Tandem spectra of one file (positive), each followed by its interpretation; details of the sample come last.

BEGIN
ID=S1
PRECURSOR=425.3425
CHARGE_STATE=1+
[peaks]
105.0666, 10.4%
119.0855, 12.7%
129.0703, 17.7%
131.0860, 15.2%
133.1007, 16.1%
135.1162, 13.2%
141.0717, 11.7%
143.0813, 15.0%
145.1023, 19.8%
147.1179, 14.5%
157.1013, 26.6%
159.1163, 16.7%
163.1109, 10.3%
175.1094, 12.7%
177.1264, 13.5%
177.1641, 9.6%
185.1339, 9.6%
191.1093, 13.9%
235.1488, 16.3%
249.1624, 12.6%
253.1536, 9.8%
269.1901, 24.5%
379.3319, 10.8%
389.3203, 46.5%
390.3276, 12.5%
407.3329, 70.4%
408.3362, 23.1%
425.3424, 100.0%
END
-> Ion formula probably C29H45O2+. Likely class: Steroids and steroid derivatives. Confidence 0.72. Observed at 506 s.
Peak assignments: 119.0855 = C9H11+; 129.0703 = C10H9+; 131.0860 = C10H11+; 133.1007 = C10H13+; 135.1162 = C10H15+; 157.1013 = C12H13+; 159.1163 = C12H15+; 163.1109 = C11H15O+; 177.1264 = C12H17O+; 177.1641 = C13H21+; 269.1901 = C19H25O+; 389.3203 = C29H41+ loss of 2 H2O; 390.3276 = C29H42+•; 407.3329 = C29H43O+ loss of H2O; 425.3424 = precursor

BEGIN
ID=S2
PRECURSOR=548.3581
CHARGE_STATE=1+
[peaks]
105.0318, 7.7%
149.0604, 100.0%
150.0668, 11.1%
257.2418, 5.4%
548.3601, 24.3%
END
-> Ion C31H50NO7+, likely [M+NH4]+ of C31H46O7; structure open. Likely class: Benzene and substituted derivatives. Confidence 0.99. Observed at 493 s.
Ranked candidates for C31H46O7 [M+NH4]+: CC(C)(C)CC(C)(C)c1ccc(OCCOCCOCCOCCOCCOC(=O)c2ccccc2)cc1 (in silico), p=0.16; CCCCCCCCc1ccc(OCCOCCOCCOCCOCCOC(=O)c2ccccc2)cc1, p=0.14; something else, p=0.70
Peak assignments: 149.0604 = C9H9O2+; 150.0668 = C9H10O2+•; 548.3601 = precursor

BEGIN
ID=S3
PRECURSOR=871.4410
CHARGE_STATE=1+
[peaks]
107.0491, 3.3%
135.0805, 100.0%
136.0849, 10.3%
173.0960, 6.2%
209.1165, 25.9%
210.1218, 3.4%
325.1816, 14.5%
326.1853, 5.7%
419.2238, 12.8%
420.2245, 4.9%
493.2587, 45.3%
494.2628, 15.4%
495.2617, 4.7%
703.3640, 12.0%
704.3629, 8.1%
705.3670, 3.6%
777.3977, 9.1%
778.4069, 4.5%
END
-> Ion C54H63O10+, likely [M+H]+ of C54H62O10; structure open. Likely class: Benzene and substituted derivatives. Confidence 0.91. Observed at 418 s.
Ranked candidates for C54H62O10 [M+H]+: CC(C)(c1ccc(O)cc1)c1ccc(OCC(O)COc2ccc(C(C)(C)c3ccc(OCC(O)COc4ccc(C(C)(C)c5ccc(OCC(O)CO)cc5)cc4)cc3)cc2)cc1 (in silico), p=0.19; something else, p=0.81
Peak assignments: 135.0805 = C9H11O+; 173.0960 = C12H13O+; 209.1165 = C12H17O3+; 325.1816 = C21H25O3+; 419.2238 = C27H31O4+; 493.2587 = C30H37O6+; 703.3640 = C45H51O7+; 777.3977 = C48H57O9+ loss of C6H6O

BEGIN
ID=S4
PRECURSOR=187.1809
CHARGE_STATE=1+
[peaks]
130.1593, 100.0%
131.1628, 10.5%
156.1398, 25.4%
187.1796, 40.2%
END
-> Ion C10H23N2O+, likely [M+H]+ of C10H22N2O; structure open. Likely class: Organic carbonic acids and derivatives. Confidence 0.97. Observed at 194 s.
Ranked candidates for C10H22N2O [M+H]+: 1,1-dibutyl-3-methylurea, CCCCN(CCCC)C(=O)NC, p=0.14; something else, p=0.86
Peak assignments: 130.1593 = C8H20N+ loss of C2H3NO; 187.1796 = precursor

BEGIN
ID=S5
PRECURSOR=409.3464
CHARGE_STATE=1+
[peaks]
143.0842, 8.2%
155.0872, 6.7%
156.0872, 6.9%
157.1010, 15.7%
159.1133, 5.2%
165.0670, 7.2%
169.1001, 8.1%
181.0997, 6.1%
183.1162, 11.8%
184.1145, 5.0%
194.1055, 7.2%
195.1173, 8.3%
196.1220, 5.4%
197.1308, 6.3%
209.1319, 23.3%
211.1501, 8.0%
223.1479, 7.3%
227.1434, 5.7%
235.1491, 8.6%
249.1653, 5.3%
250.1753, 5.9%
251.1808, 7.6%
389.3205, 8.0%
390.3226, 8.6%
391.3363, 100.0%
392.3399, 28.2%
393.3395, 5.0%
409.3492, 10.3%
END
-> Ion formula C29H45O+; adduct and structure open. Likely class: Steroids and steroid derivatives. Confidence 0.97. Observed at 520 s.
Peak assignments: 157.1010 = C12H13+; 169.1001 = C13H13+; 183.1162 = C14H15+; 195.1173 = C15H15+; 209.1319 = C16H17+; 223.1479 = C17H19+; 227.1434 = C16H19O+; 251.1808 = C19H23+; 391.3363 = C29H43+ loss of H2O; 409.3492 = precursor

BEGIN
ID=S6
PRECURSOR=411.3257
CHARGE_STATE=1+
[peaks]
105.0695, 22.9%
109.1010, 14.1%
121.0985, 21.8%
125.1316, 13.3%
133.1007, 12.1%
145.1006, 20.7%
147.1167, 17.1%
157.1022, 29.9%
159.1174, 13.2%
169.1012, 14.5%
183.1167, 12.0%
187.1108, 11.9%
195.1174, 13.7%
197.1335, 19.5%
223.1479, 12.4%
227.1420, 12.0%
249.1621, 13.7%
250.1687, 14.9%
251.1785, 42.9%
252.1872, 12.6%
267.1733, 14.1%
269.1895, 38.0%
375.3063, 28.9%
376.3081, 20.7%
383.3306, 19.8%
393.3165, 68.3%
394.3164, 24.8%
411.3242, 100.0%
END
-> Ion formula probably C28H43O2+. Confidence 0.77. Observed at 466 s.
Peak assignments: 105.0695 = C8H9+; 109.1010 = C8H13+; 125.1316 = C9H17+; 133.1007 = C10H13+; 145.1006 = C11H13+; 147.1167 = C11H15+; 157.1022 = C12H13+; 159.1174 = C12H15+; 169.1012 = C13H13+; 183.1167 = C14H15+; 187.1108 = C13H15O+; 195.1174 = C15H15+; 197.1335 = C15H17+; 223.1479 = C17H19+; 227.1420 = C16H19O+; 251.1785 = C19H23+; 252.1872 = C19H24+•; 267.1733 = C19H23O+; 269.1895 = C19H25O+; 375.3063 = C28H39+ loss of 2 H2O; 383.3306 = C27H43O+ loss of CO; 393.3165 = C28H41O+ loss of H2O; 411.3242 = precursor

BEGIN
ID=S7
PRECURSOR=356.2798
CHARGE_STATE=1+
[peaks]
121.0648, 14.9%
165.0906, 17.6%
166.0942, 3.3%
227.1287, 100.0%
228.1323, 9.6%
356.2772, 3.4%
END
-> Ion formula C20H38NO4+; adduct and structure open. Confidence 1.00. Observed at 334 s.
Peak assignments: 121.0648 = C8H9O+; 165.0906 = C10H13O2+; 227.1287 = C12H19O4+; 356.2772 = precursor

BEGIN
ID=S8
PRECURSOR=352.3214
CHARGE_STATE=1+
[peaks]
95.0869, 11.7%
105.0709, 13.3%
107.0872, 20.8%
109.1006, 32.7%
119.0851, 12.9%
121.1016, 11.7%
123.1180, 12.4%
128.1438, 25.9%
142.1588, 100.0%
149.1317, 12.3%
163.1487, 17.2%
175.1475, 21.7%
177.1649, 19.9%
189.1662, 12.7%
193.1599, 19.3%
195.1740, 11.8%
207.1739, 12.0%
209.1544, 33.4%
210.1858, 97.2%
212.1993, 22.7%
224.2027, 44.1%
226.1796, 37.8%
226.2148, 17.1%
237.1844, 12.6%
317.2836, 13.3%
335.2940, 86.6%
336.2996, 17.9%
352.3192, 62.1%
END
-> Ion formula C22H42NO2+; adduct and structure open. Confidence 0.94. Observed at 445 s.
Peak assignments: 105.0709 = C8H9+; 109.1006 = C8H13+; 119.0851 = C9H11+; 121.1016 = C9H13+; 128.1438 = C8H18N+; 142.1588 = C9H20N+; 149.1317 = C11H17+; 163.1487 = C12H19+; 175.1475 = C13H19+; 177.1649 = C13H21+; 193.1599 = C13H21O+; 195.1740 = C13H23O+; 207.1739 = C14H23O+; 209.1544 = C13H21O2+; 210.1858 = C13H24NO+; 212.1993 = C13H26NO+; 226.1796 = C13H24NO2+; 237.1844 = C15H25O2+; 317.2836 = C22H37O+ loss of H2O + NH3; 335.2940 = C22H39O2+ loss of NH3; 352.3192 = precursor

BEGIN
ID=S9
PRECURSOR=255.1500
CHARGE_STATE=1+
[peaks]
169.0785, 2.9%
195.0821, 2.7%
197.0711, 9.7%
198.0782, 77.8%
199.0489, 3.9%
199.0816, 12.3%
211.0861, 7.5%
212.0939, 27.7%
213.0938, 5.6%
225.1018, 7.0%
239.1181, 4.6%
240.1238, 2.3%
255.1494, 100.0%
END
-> Ion C16H19N2O+, likely [M+H]+ of C16H18N2O; structure open. Confidence 0.93. Observed at 173 s.
Ranked candidates for C16H18N2O [M+H]+: 7-methoxy-1-(2-methylpropyl)-9H-pyrido[3,4-b]indole, COc1ccc2c(c1)[nH]c1c(CC(C)C)nccc12, p=0.07; COc1cccc2c1[nH]c1c(CC(C)C)nccc12 (in silico), p=0.07; something else, p=0.86
Peak assignments: 197.0711 = C12H9N2O+ loss of C4H10; 198.0782 = C12H10N2O+•; 211.0861 = C13H11N2O+ loss of C3H8; 212.0939 = C13H12N2O+•; 225.1018 = C14H13N2O+ loss of C2H6; 239.1181 = C15H15N2O+ loss of CH4; 255.1494 = precursor

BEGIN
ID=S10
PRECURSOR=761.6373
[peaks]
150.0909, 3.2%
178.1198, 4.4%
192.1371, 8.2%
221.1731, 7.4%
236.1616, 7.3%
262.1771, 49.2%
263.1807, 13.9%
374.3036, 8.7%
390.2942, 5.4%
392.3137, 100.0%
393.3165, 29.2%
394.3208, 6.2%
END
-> Not annotated. Observed at 446 s.

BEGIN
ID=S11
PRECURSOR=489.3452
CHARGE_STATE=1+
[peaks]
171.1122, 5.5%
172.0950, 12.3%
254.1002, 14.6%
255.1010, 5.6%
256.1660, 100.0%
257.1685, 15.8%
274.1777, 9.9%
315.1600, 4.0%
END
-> Ion C30H46N2NaO2+, likely [2M+Na]+ of C15H23NO; structure open. Likely class: Benzene and substituted derivatives. This ion alone may not settle the call. Confidence 0.92. Observed at 272 s.
Peak assignments: 171.1122 = C8H15N2O2+; 256.1660 = C15H23NNaO+; 274.1777 = C15H25NNaO2+

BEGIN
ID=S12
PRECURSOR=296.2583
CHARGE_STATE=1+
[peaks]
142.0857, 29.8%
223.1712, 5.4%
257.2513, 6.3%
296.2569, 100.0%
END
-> Ion formula C18H34NO2+; adduct and structure open. Confidence 0.91. Observed at 420 s.
Peak assignments: 142.0857 = C7H12NO2+; 296.2569 = precursor

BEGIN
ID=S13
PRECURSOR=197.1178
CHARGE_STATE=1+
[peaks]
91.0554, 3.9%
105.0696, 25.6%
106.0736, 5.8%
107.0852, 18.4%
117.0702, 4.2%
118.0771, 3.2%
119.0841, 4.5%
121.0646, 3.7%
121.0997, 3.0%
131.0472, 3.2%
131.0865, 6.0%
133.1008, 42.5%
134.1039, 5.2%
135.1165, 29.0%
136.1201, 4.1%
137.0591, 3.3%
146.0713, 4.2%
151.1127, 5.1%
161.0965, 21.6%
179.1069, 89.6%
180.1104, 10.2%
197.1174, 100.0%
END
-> Loliolide, C11H16O3, [M+H]+, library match (level 2). SMILES CC1(C)CC(O)CC2(C)OC(=O)C=C12. Observed at 168 s.
Peak assignments: 105.0696 = C8H9+ loss of C3H8O3; 107.0852 = C8H11+ loss of C3H6O3; 121.0646 = C8H9O+ loss of C3H8O2; 131.0865 = C10H11+ loss of CH6O3; 133.1008 = C10H13+ loss of CH2O2 + H2O; 135.1165 = C10H15+ loss of CH2O3; 137.0591 = C8H9O2+ loss of C3H8O; 151.1127 = C10H15O+ loss of CH2O2; 161.0965 = C11H13O+ loss of 2 H2O; 179.1069 = C11H15O2+ loss of H2O; 197.1174 = precursor

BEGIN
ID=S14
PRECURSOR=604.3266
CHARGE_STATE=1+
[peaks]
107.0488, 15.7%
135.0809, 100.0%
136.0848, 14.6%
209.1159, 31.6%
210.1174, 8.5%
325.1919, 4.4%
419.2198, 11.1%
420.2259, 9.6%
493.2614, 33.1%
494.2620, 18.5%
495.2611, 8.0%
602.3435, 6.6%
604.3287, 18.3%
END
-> Ion formula C36H46NO7+; adduct and structure open. Likely class: Benzene and substituted derivatives. Confidence 0.98. Observed at 275 s.
Peak assignments: 107.0488 = C7H7O+; 135.0809 = C9H11O+; 209.1159 = C12H17O3+; 419.2198 = C27H31O4+; 604.3287 = precursor

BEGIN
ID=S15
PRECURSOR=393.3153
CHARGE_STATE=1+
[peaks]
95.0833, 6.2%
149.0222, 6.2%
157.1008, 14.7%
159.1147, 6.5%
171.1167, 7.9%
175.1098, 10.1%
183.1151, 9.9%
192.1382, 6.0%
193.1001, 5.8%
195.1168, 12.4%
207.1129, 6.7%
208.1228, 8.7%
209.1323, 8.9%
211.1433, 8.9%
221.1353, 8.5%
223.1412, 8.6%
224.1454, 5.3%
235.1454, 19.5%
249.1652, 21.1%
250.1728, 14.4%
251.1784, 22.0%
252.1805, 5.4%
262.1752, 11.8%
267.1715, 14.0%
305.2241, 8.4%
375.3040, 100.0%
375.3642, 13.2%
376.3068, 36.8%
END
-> Ion formula C28H41O+; adduct and structure open. This ion alone may not settle the call. Confidence 0.95. Observed at 468 s.
Peak assignments: 157.1008 = C12H13+; 171.1167 = C13H15+; 193.1001 = C15H13+; 195.1168 = C15H15+; 209.1323 = C16H17+; 249.1652 = C19H21+; 250.1728 = C19H22+•; 251.1784 = C19H23+; 305.2241 = C23H29+ loss of C5H12O; 375.3040 = C28H39+ loss of H2O

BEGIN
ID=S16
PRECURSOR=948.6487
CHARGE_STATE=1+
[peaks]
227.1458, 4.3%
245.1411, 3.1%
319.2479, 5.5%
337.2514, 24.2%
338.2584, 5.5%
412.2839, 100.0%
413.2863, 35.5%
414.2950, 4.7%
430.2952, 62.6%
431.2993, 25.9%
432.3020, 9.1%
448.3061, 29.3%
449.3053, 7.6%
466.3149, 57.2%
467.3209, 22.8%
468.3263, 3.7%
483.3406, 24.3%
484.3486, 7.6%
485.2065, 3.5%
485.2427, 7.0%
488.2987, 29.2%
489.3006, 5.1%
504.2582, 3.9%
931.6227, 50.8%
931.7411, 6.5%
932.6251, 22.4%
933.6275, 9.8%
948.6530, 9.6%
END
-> Ion formula C52H90N3O12+; adduct and structure open. This ion alone may not settle the call. Confidence 0.94. Observed at 182 s.
Peak assignments: 319.2479 = C17H35O5+; 337.2514 = C24H33O+; 338.2584 = C22H32N3+; 412.2839 = C26H38NO3+; 414.2950 = C21H40N3O5+; 430.2952 = C26H40NO4+; 448.3061 = C26H42NO5+; 449.3053 = C30H41O3+; 483.3406 = C26H47N2O6+; 484.3486 = C23H50NO9+; 485.2427 = C30H33N2O4+; 931.6227 = C52H87N2O12+ loss of NH3; 948.6530 = precursor

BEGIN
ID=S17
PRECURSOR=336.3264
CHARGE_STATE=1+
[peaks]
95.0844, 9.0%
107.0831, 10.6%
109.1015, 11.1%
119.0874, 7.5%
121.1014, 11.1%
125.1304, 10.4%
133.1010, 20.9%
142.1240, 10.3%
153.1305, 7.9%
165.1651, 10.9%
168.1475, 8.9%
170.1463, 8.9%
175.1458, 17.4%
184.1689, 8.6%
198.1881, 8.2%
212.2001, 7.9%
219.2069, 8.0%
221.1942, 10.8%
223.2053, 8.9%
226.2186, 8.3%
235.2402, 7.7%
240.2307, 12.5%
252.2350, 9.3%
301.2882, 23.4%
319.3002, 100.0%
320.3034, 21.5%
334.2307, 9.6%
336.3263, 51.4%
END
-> Ion formula C22H42NO+; adduct and structure open. Confidence 0.97. Observed at 558 s.
Peak assignments: 95.0844 = C7H11+; 109.1015 = C8H13+; 121.1014 = C9H13+; 133.1010 = C10H13+; 184.1689 = C11H22NO+; 212.2001 = C13H26NO+; 223.2053 = C15H27O+; 240.2307 = C15H30NO+ loss of C7H12; 301.2882 = C22H37+ loss of H2O + NH3; 319.3002 = C22H39O+ loss of NH3; 336.3263 = precursor

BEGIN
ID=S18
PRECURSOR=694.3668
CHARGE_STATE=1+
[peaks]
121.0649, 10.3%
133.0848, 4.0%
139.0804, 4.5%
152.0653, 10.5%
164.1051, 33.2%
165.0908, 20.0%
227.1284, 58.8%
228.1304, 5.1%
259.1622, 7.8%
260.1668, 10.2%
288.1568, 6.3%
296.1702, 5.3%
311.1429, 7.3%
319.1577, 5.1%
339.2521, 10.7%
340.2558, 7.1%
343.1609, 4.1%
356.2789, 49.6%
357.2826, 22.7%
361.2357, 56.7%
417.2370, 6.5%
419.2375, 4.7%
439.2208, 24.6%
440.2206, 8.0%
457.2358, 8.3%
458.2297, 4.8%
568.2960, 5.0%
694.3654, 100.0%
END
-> Level 4: C40H45F2N7O2 | [M+H]+. Observed at 335 s.
Peak assignments: 165.0908 = C10H13O2+; 227.1284 = C13H15N4+; 259.1622 = C13H21F2N2O+; 260.1668 = C11H20F2N5+; 319.1577 = C16H20FN4O2+; 340.2558 = C19H32F2N3+; 694.3654 = precursor

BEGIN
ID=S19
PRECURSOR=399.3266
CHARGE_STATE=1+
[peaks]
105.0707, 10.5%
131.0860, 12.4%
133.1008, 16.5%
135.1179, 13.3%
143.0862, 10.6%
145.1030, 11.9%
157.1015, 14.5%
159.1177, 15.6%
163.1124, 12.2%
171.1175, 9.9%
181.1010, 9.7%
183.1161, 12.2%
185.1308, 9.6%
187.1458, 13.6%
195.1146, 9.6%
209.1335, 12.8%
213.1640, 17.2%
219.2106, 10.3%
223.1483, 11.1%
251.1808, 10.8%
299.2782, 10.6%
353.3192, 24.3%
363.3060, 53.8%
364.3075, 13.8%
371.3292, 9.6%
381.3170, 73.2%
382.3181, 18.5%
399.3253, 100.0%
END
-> Ion formula C27H43O2+; adduct and structure open. Confidence 0.99. Observed at 465 s.
Peak assignments: 105.0707 = C8H9+; 131.0860 = C10H11+; 133.1008 = C10H13+; 143.0862 = C11H11+; 157.1015 = C12H13+; 159.1177 = C12H15+; 163.1124 = C11H15O+; 171.1175 = C13H15+; 181.1010 = C14H13+; 183.1161 = C14H15+; 209.1335 = C16H17+; 213.1640 = C16H21+; 219.2106 = C16H27+; 353.3192 = C26H41+ loss of CH2O2; 363.3060 = C27H39+ loss of 2 H2O; 371.3292 = C26H43O+ loss of CO; 381.3170 = C27H41O+ loss of H2O; 399.3253 = precursor

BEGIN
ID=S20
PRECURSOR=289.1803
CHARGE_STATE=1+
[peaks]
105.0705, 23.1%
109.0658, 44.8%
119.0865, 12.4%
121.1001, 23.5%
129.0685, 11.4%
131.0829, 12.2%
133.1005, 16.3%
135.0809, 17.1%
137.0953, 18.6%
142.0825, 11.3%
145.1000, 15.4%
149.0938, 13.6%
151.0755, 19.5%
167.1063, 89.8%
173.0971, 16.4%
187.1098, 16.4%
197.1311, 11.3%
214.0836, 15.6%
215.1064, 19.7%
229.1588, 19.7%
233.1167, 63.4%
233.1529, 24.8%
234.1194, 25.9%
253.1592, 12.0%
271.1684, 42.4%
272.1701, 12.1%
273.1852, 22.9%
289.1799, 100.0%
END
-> Ion formula C18H25O3+; adduct and structure open. Confidence 0.99. Observed at 180 s.
Peak assignments: 105.0705 = C8H9+; 109.0658 = C7H9O+; 119.0865 = C9H11+; 121.1001 = C9H13+; 133.1005 = C10H13+; 135.0809 = C9H11O+; 137.0953 = C9H13O+; 151.0755 = C9H11O2+; 167.1063 = C10H15O2+; 173.0971 = C12H13O+; 197.1311 = C15H17+ loss of C3H8O3; 215.1064 = C14H15O2+ loss of C4H10O; 229.1588 = C16H21O+ loss of C2H4O2; 233.1167 = C14H17O3+ loss of C4H8; 233.1529 = C15H21O2+ loss of C3H4O; 253.1592 = C18H21O+ loss of 2 H2O; 271.1684 = C18H23O2+ loss of H2O; 289.1799 = precursor

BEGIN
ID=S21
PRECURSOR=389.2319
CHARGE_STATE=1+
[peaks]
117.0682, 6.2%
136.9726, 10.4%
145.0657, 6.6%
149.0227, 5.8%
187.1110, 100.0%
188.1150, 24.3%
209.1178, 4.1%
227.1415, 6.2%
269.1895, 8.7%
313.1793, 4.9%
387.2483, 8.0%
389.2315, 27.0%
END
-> Ion C23H33O5+, likely [M+H]+ of C23H32O5; structure open. Likely class: Prenol lipids. Confidence 0.95. Observed at 228 s.
Ranked candidates for C23H32O5 [M+H]+: CC(C)c1ccc2c(c1)C(=O)CC1C(C)(C(=O)OCC(O)CO)CCCC21C (in silico), p=0.06; CC(C)c1ccc2c(c1)C(=O)CC1C(C)(C(=O)OC(CO)CO)CCCC21C (in silico), p=0.04; something else, p=0.90
Peak assignments: 145.0657 = C10H9O+; 149.0227 = C8H5O3+; 187.1110 = C13H15O+; 209.1178 = C12H17O3+; 227.1415 = C16H19O+; 269.1895 = C19H25O+; 313.1793 = C20H25O3+ loss of C3H8O2; 389.2315 = precursor

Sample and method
Organism or sample type: Cyanobacteria
Mass spectrometer: maXis
Study: Cyanobacteria Plate 32 33 34
